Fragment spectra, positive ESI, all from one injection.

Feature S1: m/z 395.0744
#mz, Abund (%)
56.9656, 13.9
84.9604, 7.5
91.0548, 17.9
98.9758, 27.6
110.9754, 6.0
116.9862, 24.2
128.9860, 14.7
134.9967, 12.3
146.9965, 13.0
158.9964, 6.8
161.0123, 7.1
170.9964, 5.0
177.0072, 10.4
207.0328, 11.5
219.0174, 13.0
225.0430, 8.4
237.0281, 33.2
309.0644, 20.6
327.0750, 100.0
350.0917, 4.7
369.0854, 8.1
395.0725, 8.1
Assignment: Unknown. CE 27.5.

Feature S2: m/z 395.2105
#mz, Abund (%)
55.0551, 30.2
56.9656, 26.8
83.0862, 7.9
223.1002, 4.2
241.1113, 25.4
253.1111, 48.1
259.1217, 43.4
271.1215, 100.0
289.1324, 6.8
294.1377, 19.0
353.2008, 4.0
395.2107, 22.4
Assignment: Unknown. CE 27.5.

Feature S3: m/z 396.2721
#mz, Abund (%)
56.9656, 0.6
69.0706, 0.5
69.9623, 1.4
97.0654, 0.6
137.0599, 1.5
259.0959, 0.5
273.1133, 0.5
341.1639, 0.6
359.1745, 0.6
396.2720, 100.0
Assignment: No confident match or formula. CE 27.5.

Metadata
Study organism: Taraxacum mongolicum
Acquired on: Q Exactive
Dataset: Reference metabolome of Taraxacum mongolicum, several tissues, redundant spectra removed
